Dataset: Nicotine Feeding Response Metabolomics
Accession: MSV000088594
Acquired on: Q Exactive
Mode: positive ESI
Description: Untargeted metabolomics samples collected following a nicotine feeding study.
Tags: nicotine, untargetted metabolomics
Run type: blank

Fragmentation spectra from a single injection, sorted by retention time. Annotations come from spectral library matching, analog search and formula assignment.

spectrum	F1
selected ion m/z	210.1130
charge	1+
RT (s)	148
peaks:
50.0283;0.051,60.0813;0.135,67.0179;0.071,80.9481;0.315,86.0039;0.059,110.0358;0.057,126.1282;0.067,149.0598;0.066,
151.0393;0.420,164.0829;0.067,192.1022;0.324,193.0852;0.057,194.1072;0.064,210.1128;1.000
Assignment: Ion formula C11H16NO3+; adduct and structure open.
Assigned peaks: 60.0813 = C3H10N+ | 67.0179 = C4H3O+ | 110.0358 = C6H6O2+• | 126.1282 = C8H16N+ loss of C3O3 | 149.0598 = C9H9O2+ loss of C2H7NO | 151.0393 = C8H7O3+ loss of C3H9N | 164.0829 = C10H12O2+• | 192.1022 = C11H14NO2+ loss of H2O | 210.1128 = precursor

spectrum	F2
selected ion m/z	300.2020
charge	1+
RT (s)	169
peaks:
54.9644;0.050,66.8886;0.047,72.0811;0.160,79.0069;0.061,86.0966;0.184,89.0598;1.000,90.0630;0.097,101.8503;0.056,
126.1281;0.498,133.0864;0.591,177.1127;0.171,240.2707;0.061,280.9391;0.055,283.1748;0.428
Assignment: Ion formula C12H30NO7+; adduct and structure open. Class: Organooxygen compounds.
Assigned peaks: 89.0598 = C4H9O2+ | 133.0864 = C6H13O3+ | 283.1748 = C12H27O7+ loss of NH3

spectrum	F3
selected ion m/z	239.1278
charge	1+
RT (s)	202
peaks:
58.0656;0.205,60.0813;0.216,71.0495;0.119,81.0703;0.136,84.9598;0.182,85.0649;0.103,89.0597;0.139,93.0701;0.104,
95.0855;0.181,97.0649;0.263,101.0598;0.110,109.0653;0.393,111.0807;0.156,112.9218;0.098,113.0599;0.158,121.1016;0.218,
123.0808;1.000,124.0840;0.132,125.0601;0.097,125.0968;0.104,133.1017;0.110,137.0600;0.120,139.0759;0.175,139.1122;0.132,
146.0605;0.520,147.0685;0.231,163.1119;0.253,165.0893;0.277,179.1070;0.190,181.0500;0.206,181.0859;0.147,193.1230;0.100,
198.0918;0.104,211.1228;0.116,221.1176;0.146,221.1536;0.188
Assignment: Ion formula C13H19O4+; adduct and structure open.
Assigned peaks: 71.0495 = C4H7O+ | 81.0703 = C6H9+ | 85.0649 = C5H9O+ | 89.0597 = C4H9O2+ | 93.0701 = C7H9+ | 95.0855 = C7H11+ | 97.0649 = C6H9O+ | 101.0598 = C5H9O2+ | 109.0653 = C7H9O+ | 111.0807 = C7H11O+ | 113.0599 = C6H9O2+ | 121.1016 = C9H13+ | 123.0808 = C8H11O+ | 125.0601 = C7H9O2+ | 125.0968 = C8H13O+ | 133.1017 = C10H13+ | 137.0600 = C8H9O2+ | 139.0759 = C8H11O2+ | 139.1122 = C9H15O+ | 163.1119 = C11H15O+ loss of C2H4O3 | 179.1070 = C11H15O2+ loss of C2H4O2 | 181.0500 = C9H9O4+ loss of C4H10 | 181.0859 = C10H13O3+ loss of C3H6O | 193.1230 = C12H17O2+ loss of CH2O2 | 221.1176 = C13H17O3+ loss of H2O

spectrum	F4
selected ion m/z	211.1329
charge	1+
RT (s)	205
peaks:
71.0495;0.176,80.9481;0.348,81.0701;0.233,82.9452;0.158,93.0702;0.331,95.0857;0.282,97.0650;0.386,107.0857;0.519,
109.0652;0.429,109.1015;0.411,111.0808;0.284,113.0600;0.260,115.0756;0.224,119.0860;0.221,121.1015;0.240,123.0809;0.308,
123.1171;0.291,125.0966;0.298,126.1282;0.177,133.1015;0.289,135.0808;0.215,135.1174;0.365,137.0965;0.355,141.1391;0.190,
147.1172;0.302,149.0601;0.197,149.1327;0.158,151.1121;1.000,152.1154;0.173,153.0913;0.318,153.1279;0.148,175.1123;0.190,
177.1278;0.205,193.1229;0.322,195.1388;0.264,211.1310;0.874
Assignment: Unknown.

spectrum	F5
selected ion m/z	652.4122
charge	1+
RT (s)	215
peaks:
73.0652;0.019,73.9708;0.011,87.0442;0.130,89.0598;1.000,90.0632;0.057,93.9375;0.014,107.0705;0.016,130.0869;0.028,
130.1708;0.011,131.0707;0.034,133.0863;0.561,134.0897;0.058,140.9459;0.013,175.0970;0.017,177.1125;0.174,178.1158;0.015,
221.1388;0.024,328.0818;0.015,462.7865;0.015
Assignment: Formula C28H58O15, ion [M+NH4]+. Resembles HO-PEG14-OH (C(COCCOCCOCCOCCOCCOCCOCCOCCOCCOCCOCCO)OCCOCCO) but not peak for peak; possibly an isomer.
Assigned peaks: 73.0652 = C4H9O+ | 87.0442 = C4H7O2+ | 89.0598 = C4H9O2+ | 131.0707 = C6H11O3+ | 133.0863 = C6H13O3+ | 175.0970 = C8H15O4+ | 177.1125 = C8H17O4+ | 221.1388 = C10H21O5+

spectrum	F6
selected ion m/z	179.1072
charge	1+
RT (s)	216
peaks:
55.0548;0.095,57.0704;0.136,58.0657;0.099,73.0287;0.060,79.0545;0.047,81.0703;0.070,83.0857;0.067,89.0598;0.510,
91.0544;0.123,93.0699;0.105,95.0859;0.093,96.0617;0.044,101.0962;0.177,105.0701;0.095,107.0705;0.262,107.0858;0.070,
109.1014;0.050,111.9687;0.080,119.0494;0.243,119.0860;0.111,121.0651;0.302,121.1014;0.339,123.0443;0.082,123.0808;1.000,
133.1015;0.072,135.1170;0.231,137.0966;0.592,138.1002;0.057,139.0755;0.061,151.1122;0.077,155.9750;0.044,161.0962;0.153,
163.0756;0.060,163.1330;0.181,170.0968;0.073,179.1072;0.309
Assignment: Ion formula C11H15O2+; adduct and structure open.
Assigned peaks: 55.0548 = C4H7+ | 57.0704 = C4H9+ | 73.0287 = C3H5O2+ | 79.0545 = C6H7+ | 81.0703 = C6H9+ loss of C5H6O2 | 83.0857 = C6H11+ loss of C5H4O2 | 91.0544 = C7H7+ loss of C4H8O2 | 93.0699 = C7H9+ loss of C4H6O2 | 95.0859 = C7H11+ loss of C4H4O2 | 105.0701 = C8H9+ loss of C3H6O2 | 107.0858 = C8H11+ loss of C3H4O2 | 109.1014 = C8H13+ loss of C3H2O2 | 119.0494 = C8H7O+ loss of C3H8O | 119.0860 = C9H11+ loss of C2H4O2 | 121.0651 = C8H9O+ loss of C3H6O | 121.1014 = C9H13+ loss of C2H2O2 | 123.0443 = C7H7O2+ loss of C4H8 | 123.0808 = C8H11O+ loss of C3H4O | 133.1015 = C10H13+ loss of CH2O2 | 135.1170 = C10H15+ loss of CO2 | 137.0966 = C9H13O+ loss of C2H2O | 139.0755 = C8H11O2+ loss of C3H4 | 151.1122 = C10H15O+ loss of CO | 161.0962 = C11H13O+ loss of H2O | 163.0756 = C10H11O2+ loss of CH4 | 179.1072 = precursor

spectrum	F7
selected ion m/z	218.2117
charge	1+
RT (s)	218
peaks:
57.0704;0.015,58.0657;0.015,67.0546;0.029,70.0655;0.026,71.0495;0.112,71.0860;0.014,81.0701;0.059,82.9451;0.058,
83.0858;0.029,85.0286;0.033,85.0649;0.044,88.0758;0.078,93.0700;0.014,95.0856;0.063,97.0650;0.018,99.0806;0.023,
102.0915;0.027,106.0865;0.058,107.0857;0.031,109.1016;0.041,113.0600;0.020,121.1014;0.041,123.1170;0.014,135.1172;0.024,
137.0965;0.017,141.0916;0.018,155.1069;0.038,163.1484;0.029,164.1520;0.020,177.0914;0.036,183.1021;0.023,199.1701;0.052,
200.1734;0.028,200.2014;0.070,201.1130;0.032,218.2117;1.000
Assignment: Ion formula C12H28NO2+; adduct and structure open.
Assigned peaks: 57.0704 = C4H9+ | 67.0546 = C5H7+ | 71.0495 = C4H7O+ | 71.0860 = C5H11+ | 81.0701 = C6H9+ | 83.0858 = C6H11+ | 85.0649 = C5H9O+ | 93.0700 = C7H9+ | 95.0856 = C7H11+ | 97.0650 = C6H9O+ | 99.0806 = C6H11O+ | 107.0857 = C8H11+ | 109.1016 = C8H13+ | 123.1170 = C9H15+ loss of C3H13NO2 | 200.2014 = C12H26NO+ loss of H2O | 218.2117 = precursor

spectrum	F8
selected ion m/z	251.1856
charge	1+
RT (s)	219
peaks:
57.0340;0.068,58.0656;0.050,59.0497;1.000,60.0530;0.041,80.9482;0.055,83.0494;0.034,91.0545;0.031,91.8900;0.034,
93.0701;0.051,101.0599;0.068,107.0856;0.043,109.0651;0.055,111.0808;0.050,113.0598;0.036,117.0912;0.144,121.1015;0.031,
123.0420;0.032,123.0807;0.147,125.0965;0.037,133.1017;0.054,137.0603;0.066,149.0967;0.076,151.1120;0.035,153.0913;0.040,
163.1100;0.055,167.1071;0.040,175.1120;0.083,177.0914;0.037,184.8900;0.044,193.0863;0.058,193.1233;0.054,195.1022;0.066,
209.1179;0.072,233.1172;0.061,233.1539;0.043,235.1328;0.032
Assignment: Ion C12H27O5+, likely [M+H]+ of C12H26O5; structure open. Class: Organooxygen compounds.
Candidates for C12H26O5 [M+H]+, with the chance of each: Tetrapropylene glycol, CC(O)COC(C)COC(C)COC(C)CO: 0.48 | CC(O)COC(C)COCC(C)OCC(C)O: 0.04 | something else: 0.48
Assigned peaks: 57.0340 = C3H5O+ | 59.0497 = C3H7O+ | 93.0701 = C7H9+ | 101.0599 = C5H9O2+ | 107.0856 = C8H11+ | 109.0651 = C7H9O+ | 111.0808 = C7H11O+ | 117.0912 = C6H13O2+ | 123.0807 = C8H11O+ | 133.1017 = C10H13+ | 149.0967 = C10H13O+ | 153.0913 = C9H13O2+ loss of C3H14O3 | 167.1071 = C10H15O2+ loss of C2H12O3

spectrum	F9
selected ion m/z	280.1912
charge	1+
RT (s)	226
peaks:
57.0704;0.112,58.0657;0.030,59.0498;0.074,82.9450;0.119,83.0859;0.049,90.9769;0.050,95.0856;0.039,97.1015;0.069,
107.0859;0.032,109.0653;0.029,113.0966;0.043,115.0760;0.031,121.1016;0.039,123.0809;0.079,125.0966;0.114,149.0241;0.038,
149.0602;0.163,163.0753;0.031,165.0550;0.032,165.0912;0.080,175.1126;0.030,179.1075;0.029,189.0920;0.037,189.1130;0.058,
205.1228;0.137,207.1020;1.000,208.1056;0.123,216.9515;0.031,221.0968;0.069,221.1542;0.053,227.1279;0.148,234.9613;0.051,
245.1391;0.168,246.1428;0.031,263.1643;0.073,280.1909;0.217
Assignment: Ion formula C16H26NO3+; adduct and structure open.
Assigned peaks: 57.0704 = C4H9+ | 59.0498 = C3H7O+ | 83.0859 = C6H11+ | 97.1015 = C7H13+ | 113.0966 = C7H13O+ | 123.0809 = C8H11O+ | 125.0966 = C8H13O+ | 149.0602 = C9H9O2+ | 165.0912 = C10H13O2+ | 205.1228 = C13H17O2+ loss of C3H9NO | 207.1020 = C12H15O3+ loss of C4H11N | 221.1542 = C14H21O2+ loss of C2H5NO | 263.1643 = C16H23O3+ loss of NH3 | 280.1909 = precursor

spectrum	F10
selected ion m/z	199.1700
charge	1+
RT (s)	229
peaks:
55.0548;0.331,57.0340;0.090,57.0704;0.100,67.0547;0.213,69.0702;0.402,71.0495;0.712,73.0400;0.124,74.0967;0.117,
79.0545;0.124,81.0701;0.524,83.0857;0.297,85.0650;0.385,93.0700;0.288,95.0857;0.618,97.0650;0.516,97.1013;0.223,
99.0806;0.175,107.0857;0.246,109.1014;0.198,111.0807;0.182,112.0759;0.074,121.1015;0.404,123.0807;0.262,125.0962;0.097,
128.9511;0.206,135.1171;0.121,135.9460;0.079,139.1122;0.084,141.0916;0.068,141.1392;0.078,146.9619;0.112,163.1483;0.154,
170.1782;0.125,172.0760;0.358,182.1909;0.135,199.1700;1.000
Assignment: Ion formula C12H23O2+; adduct and structure open.
Assigned peaks: 55.0548 = C4H7+ | 57.0340 = C3H5O+ | 57.0704 = C4H9+ | 67.0547 = C5H7+ | 69.0702 = C5H9+ | 71.0495 = C4H7O+ | 79.0545 = C6H7+ | 81.0701 = C6H9+ | 83.0857 = C6H11+ | 85.0650 = C5H9O+ | 93.0700 = C7H9+ | 95.0857 = C7H11+ | 97.0650 = C6H9O+ | 97.1013 = C7H13+ | 99.0806 = C6H11O+ | 107.0857 = C8H11+ loss of C4H12O2 | 109.1014 = C8H13+ loss of C4H10O2 | 111.0807 = C7H11O+ loss of C5H12O | 121.1015 = C9H13+ loss of C3H10O2 | 125.0962 = C8H13O+ loss of C4H10O | 135.1171 = C10H15+ loss of C2H8O2 | 139.1122 = C9H15O+ loss of C3H8O | 141.0916 = C8H13O2+ loss of C4H10 | 163.1483 = C12H19+ loss of 2 H2O | 199.1700 = precursor

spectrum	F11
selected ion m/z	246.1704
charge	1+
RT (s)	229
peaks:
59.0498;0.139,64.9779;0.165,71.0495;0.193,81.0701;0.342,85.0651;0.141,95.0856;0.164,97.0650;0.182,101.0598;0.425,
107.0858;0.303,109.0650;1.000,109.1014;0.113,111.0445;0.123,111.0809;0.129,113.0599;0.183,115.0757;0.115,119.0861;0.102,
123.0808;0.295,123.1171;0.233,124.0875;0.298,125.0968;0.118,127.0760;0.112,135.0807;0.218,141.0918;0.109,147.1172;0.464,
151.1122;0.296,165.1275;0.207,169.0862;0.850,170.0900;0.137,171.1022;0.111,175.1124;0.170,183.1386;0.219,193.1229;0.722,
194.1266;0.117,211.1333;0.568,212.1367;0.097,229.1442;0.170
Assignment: Ion formula C12H24NO4+; adduct and structure open.
Assigned peaks: 59.0498 = C3H7O+ | 71.0495 = C4H7O+ | 81.0701 = C6H9+ | 85.0651 = C5H9O+ | 95.0856 = C7H11+ | 97.0650 = C6H9O+ | 101.0598 = C5H9O2+ | 107.0858 = C8H11+ | 109.0650 = C7H9O+ | 109.1014 = C8H13+ | 111.0445 = C6H7O2+ | 111.0809 = C7H11O+ | 113.0599 = C6H9O2+ | 115.0757 = C6H11O2+ | 119.0861 = C9H11+ | 123.0808 = C8H11O+ | 123.1171 = C9H15+ | 125.0968 = C8H13O+ | 127.0760 = C7H11O2+ | 135.0807 = C9H11O+ | 141.0918 = C8H13O2+ | 147.1172 = C11H15+ loss of CH9NO4 | 151.1122 = C10H15O+ loss of C2H9NO3 | 165.1275 = C11H17O+ loss of CH7NO3 | 169.0862 = C9H13O3+ loss of C3H11NO | 171.1022 = C9H15O3+ loss of C3H9NO | 175.1124 = C12H15O+ loss of H9NO3 | 183.1386 = C11H19O2+ loss of CH5NO2 | 193.1229 = C12H17O2+ loss of 2 H2O + NH3 | 211.1333 = C12H19O3+ loss of H2O + NH3 | 229.1442 = C12H21O4+ loss of NH3

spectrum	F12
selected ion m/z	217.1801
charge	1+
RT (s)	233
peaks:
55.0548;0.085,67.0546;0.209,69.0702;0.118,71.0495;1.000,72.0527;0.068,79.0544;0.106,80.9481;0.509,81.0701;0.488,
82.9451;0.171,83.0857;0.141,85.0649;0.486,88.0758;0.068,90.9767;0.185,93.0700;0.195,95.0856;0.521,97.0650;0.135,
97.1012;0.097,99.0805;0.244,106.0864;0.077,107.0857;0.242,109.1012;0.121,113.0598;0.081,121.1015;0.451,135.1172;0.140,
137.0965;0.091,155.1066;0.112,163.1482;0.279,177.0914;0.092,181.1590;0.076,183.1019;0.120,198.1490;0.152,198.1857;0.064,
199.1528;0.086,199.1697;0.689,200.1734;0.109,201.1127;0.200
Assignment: Ion C12H25O3+, likely [M+H]+ of C12H24O3; structure open.
Assigned peaks: 55.0548 = C4H7+ | 67.0546 = C5H7+ | 69.0702 = C5H9+ | 71.0495 = C4H7O+ | 79.0544 = C6H7+ | 81.0701 = C6H9+ | 83.0857 = C6H11+ | 85.0649 = C5H9O+ | 93.0700 = C7H9+ | 95.0856 = C7H11+ | 97.0650 = C6H9O+ | 97.1012 = C7H13+ | 99.0805 = C6H11O+ | 107.0857 = C8H11+ | 109.1012 = C8H13+ | 113.0598 = C6H9O2+ | 121.1015 = C9H13+ loss of C3H12O3 | 135.1172 = C10H15+ loss of C2H10O3 | 137.0965 = C9H13O+ loss of C3H12O2 | 155.1066 = C9H15O2+ loss of C3H10O | 163.1482 = C12H19+ loss of 3 H2O | 181.1590 = C12H21O+ loss of 2 H2O | 199.1697 = C12H23O2+ loss of H2O

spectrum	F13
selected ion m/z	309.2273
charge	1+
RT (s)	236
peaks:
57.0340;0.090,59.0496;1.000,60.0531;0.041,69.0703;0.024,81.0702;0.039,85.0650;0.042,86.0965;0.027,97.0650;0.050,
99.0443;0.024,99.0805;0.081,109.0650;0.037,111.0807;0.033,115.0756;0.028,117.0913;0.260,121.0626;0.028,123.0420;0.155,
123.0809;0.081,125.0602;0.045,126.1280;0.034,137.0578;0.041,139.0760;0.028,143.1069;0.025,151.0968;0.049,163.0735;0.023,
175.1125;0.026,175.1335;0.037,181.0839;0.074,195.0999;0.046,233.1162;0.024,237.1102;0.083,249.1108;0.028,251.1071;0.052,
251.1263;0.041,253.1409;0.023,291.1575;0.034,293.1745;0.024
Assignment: Ion C15H33O6+, likely [M+H]+ of C15H32O6; structure open. Class: Organooxygen compounds.
Candidates for C15H32O6 [M+H]+, with the chance of each: PPG (5), CC(O)COC(C)COC(C)COC(C)COC(C)CO: 0.30 | CC(O)COC(C)COCC(C)OCC(C)OCC(C)O: 0.20 | something else: 0.50
Assigned peaks: 57.0340 = C3H5O+ | 59.0496 = C3H7O+ | 85.0650 = C5H9O+ | 97.0650 = C6H9O+ | 99.0805 = C6H11O+ | 117.0913 = C6H13O2+ | 123.0809 = C8H11O+ | 125.0602 = C7H9O2+ | 151.0968 = C6H15O4+

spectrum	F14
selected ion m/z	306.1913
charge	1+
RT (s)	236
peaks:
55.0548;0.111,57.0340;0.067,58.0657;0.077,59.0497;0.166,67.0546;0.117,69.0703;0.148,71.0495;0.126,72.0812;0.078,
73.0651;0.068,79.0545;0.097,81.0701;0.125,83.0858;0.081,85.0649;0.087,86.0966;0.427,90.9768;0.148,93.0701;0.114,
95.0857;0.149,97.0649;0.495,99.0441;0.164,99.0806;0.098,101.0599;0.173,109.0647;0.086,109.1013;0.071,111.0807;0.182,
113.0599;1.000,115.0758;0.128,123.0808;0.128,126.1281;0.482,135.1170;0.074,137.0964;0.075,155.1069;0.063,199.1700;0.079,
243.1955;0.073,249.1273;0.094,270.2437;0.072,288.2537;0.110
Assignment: Ion formula C14H28NO6+; adduct and structure open.
Assigned peaks: 55.0548 = C4H7+ | 57.0340 = C3H5O+ | 59.0497 = C3H7O+ | 67.0546 = C5H7+ | 69.0703 = C5H9+ | 71.0495 = C4H7O+ | 73.0651 = C4H9O+ | 79.0545 = C6H7+ | 81.0701 = C6H9+ | 83.0858 = C6H11+ | 85.0649 = C5H9O+ | 93.0701 = C7H9+ | 95.0857 = C7H11+ | 97.0649 = C6H9O+ | 99.0441 = C5H7O2+ | 99.0806 = C6H11O+ | 101.0599 = C5H9O2+ | 109.0647 = C7H9O+ | 109.1013 = C8H13+ | 111.0807 = C7H11O+ | 113.0599 = C6H9O2+ | 115.0758 = C6H11O2+ | 123.0808 = C8H11O+ | 135.1170 = C10H15+ | 137.0964 = C9H13O+ | 155.1069 = C9H15O2+ | 199.1700 = C12H23O2+

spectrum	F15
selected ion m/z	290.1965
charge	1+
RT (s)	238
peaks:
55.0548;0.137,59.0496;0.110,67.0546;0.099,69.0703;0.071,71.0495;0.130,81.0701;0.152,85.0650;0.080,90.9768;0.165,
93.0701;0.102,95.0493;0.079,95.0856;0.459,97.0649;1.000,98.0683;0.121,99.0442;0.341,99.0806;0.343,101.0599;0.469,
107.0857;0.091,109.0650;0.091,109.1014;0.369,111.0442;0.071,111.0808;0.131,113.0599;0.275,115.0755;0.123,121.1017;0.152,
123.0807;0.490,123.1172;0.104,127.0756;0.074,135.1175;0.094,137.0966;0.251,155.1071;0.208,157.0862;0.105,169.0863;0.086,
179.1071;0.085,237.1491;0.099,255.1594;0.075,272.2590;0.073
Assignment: Ion C14H28NO5+, likely [M+NH4]+ of C14H24O5; structure open.
Assigned peaks: 55.0548 = C4H7+ | 59.0496 = C3H7O+ | 67.0546 = C5H7+ | 69.0703 = C5H9+ | 71.0495 = C4H7O+ | 81.0701 = C6H9+ | 85.0650 = C5H9O+ | 93.0701 = C7H9+ | 95.0493 = C6H7O+ | 95.0856 = C7H11+ | 97.0649 = C6H9O+ | 99.0442 = C5H7O2+ | 99.0806 = C6H11O+ | 101.0599 = C5H9O2+ | 107.0857 = C8H11+ | 109.0650 = C7H9O+ | 109.1014 = C8H13+ | 111.0442 = C6H7O2+ | 111.0808 = C7H11O+ | 113.0599 = C6H9O2+ | 115.0755 = C6H11O2+ | 121.1017 = C9H13+ | 123.0807 = C8H11O+ | 123.1172 = C9H15+ | 127.0756 = C7H11O2+ | 135.1175 = C10H15+ | 137.0966 = C9H13O+ | 155.1071 = C9H15O2+ | 157.0862 = C8H13O3+ | 179.1071 = C11H15O2+ | 237.1491 = C14H21O3+ loss of 2 H2O + NH3 | 255.1594 = C14H23O4+ loss of H2O + NH3

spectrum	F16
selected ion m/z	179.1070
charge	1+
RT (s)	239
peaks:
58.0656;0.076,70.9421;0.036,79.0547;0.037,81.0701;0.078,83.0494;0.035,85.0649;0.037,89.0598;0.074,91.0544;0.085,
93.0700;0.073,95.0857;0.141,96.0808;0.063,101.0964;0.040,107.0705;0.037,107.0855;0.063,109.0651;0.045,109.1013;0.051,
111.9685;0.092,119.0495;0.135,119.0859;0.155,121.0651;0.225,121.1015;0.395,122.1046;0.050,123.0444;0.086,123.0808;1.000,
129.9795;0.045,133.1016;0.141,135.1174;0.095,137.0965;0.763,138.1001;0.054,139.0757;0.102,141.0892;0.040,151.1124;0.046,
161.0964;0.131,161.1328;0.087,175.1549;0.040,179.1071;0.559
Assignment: Ion formula C11H15O2+; adduct and structure open.
Assigned peaks: 81.0701 = C6H9+ loss of C5H6O2 | 91.0544 = C7H7+ loss of C4H8O2 | 93.0700 = C7H9+ loss of C4H6O2 | 95.0857 = C7H11+ loss of C4H4O2 | 107.0855 = C8H11+ loss of C3H4O2 | 109.0651 = C7H9O+ loss of C4H6O | 109.1013 = C8H13+ loss of C3H2O2 | 119.0495 = C8H7O+ loss of C3H8O | 119.0859 = C9H11+ loss of C2H4O2 | 121.0651 = C8H9O+ loss of C3H6O | 121.1015 = C9H13+ loss of C2H2O2 | 123.0444 = C7H7O2+ loss of C4H8 | 123.0808 = C8H11O+ loss of C3H4O | 133.1016 = C10H13+ loss of CH2O2 | 135.1174 = C10H15+ loss of CO2 | 137.0965 = C9H13O+ loss of C2H2O | 139.0757 = C8H11O2+ loss of C3H4 | 151.1124 = C10H15O+ loss of CO | 161.0964 = C11H13O+ loss of H2O | 179.1071 = precursor

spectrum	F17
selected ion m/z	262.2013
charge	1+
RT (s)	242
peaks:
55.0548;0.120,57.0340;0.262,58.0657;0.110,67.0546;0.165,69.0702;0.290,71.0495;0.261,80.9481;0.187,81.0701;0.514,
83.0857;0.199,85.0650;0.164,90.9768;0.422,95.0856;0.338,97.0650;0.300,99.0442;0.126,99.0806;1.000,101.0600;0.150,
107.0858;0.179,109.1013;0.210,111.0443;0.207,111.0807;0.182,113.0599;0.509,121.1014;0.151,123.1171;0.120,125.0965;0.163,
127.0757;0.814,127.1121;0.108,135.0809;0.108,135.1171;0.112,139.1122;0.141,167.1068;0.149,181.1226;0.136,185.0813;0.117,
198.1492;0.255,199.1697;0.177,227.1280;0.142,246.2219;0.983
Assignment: Ion formula C13H28NO4+; adduct and structure open.
Assigned peaks: 55.0548 = C4H7+ | 57.0340 = C3H5O+ | 67.0546 = C5H7+ | 69.0702 = C5H9+ | 71.0495 = C4H7O+ | 81.0701 = C6H9+ | 83.0857 = C6H11+ | 85.0650 = C5H9O+ | 95.0856 = C7H11+ | 97.0650 = C6H9O+ | 99.0442 = C5H7O2+ | 99.0806 = C6H11O+ | 101.0600 = C5H9O2+ | 107.0858 = C8H11+ | 109.1013 = C8H13+ | 111.0443 = C6H7O2+ | 111.0807 = C7H11O+ | 113.0599 = C6H9O2+ | 121.1014 = C9H13+ | 123.1171 = C9H15+ | 125.0965 = C8H13O+ | 127.0757 = C7H11O2+ | 127.1121 = C8H15O+ | 135.0809 = C9H11O+ | 135.1171 = C10H15+ | 139.1122 = C9H15O+ | 167.1068 = C10H15O2+ loss of C3H13NO2 | 181.1226 = C11H17O2+ loss of C2H11NO2 | 198.1492 = C11H20NO2+ loss of C2H8O2 | 199.1697 = C12H23O2+ loss of CH5NO2

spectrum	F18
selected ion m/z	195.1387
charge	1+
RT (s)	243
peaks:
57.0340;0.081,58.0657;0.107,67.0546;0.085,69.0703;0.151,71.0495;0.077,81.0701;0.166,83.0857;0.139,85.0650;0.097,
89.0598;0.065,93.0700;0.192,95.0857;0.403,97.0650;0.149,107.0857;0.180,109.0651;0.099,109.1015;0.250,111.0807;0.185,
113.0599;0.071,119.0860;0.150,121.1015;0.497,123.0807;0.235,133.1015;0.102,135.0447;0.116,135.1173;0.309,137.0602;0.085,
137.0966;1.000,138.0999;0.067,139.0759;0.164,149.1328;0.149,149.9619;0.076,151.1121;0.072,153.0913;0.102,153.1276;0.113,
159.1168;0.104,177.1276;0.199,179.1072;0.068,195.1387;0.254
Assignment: Ion formula C12H19O2+; adduct and structure open.
Assigned peaks: 57.0340 = C3H5O+ | 67.0546 = C5H7+ | 69.0703 = C5H9+ | 71.0495 = C4H7O+ | 81.0701 = C6H9+ | 83.0857 = C6H11+ | 85.0650 = C5H9O+ | 93.0700 = C7H9+ | 95.0857 = C7H11+ | 97.0650 = C6H9O+ loss of C6H10O | 107.0857 = C8H11+ loss of C4H8O2 | 109.0651 = C7H9O+ loss of C5H10O | 109.1015 = C8H13+ loss of C4H6O2 | 111.0807 = C7H11O+ loss of C5H8O | 113.0599 = C6H9O2+ loss of C6H10 | 119.0860 = C9H11+ loss of C3H8O2 | 121.1015 = C9H13+ loss of C3H6O2 | 123.0807 = C8H11O+ loss of C4H8O | 133.1015 = C10H13+ loss of C2H6O2 | 135.1173 = C10H15+ loss of C2H4O2 | 137.0602 = C8H9O2+ loss of C4H10 | 137.0966 = C9H13O+ loss of C3H6O | 139.0759 = C8H11O2+ loss of C4H8 | 149.1328 = C11H17+ loss of CH2O2 | 151.1121 = C10H15O+ loss of C2H4O | 153.0913 = C9H13O2+ loss of C3H6 | 153.1276 = C10H17O+ loss of C2H2O | 159.1168 = C12H15+ loss of 2 H2O | 177.1276 = C12H17O+ loss of H2O | 179.1072 = C11H15O2+ loss of CH4 | 195.1387 = precursor
